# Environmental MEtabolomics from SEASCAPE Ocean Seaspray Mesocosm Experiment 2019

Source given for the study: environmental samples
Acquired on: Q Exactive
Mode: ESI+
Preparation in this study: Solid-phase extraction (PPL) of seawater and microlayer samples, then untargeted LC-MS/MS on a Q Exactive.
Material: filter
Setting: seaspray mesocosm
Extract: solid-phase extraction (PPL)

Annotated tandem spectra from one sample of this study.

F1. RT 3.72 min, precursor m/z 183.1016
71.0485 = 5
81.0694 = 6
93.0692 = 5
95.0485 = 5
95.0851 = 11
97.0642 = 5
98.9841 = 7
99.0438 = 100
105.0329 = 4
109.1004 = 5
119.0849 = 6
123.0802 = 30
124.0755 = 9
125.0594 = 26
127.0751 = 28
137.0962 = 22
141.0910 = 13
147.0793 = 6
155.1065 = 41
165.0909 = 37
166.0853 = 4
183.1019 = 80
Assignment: The ion is C10H15O3+. Confidence 1.00.

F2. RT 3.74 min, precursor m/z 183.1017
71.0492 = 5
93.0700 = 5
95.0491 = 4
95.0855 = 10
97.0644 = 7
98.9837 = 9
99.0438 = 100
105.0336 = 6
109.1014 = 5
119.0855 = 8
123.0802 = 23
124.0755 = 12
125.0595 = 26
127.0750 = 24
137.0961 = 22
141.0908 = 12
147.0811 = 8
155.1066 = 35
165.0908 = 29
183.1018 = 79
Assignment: The ion is C10H15O3+. Confidence 1.00.

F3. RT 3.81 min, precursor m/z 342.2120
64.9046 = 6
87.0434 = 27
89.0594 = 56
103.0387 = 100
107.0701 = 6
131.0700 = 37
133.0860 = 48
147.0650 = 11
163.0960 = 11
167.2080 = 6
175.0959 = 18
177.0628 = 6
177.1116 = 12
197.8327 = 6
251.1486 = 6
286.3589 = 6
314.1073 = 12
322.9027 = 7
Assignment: C14H32NO8+; most likely C14H28O8 as [M+NH4]+. No structure assigned. Confidence 0.97.
Candidates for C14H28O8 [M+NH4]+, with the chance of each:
CCOC(=O)COCCOCCOCCOCCOCCO 50%
something else 50%

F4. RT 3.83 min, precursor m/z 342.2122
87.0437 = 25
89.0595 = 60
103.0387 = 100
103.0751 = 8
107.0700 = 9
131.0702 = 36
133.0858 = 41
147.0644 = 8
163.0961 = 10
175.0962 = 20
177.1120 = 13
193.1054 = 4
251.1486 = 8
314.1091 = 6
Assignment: C14H32NO8+; most likely C14H28O8 as [M+NH4]+. No structure assigned. Confidence 0.97.
Candidates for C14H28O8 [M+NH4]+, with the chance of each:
CCOC(=O)COCCOCCOCCOCCOCCO 50%
something else 50%

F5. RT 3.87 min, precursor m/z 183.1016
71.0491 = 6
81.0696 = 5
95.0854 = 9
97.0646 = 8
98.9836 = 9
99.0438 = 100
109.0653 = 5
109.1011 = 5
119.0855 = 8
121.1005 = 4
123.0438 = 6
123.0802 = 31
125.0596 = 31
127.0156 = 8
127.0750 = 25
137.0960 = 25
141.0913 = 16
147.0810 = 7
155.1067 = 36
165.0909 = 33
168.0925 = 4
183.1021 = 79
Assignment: The ion is C10H15O3+. Confidence 1.00.

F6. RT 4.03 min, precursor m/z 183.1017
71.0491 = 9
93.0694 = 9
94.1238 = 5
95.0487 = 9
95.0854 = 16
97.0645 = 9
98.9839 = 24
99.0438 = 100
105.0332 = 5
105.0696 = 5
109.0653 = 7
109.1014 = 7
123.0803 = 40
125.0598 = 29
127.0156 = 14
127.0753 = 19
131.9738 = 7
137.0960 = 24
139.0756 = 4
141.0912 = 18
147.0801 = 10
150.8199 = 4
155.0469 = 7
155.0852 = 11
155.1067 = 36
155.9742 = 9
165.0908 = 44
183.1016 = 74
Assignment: The ion is C10H15O3+. Confidence 1.00.

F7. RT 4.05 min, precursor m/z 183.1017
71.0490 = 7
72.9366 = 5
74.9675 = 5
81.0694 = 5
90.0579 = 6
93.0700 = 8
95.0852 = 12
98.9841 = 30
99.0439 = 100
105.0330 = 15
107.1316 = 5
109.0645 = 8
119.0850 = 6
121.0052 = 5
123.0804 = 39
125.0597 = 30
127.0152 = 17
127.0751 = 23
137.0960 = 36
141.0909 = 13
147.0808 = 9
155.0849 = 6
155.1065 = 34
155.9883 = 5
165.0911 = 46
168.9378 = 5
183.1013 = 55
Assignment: The ion is C10H15O3+. Confidence 1.00.

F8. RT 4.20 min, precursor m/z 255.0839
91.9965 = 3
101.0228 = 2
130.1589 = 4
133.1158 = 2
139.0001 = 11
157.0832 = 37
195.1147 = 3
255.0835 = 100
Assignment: Fragment formulas: 157.0832 C6H14NaO3+, 139.0001 C4H4NaO4+, 101.0228 C4H5O3+. The ion is C10H16NaO6+. Confidence 0.98.
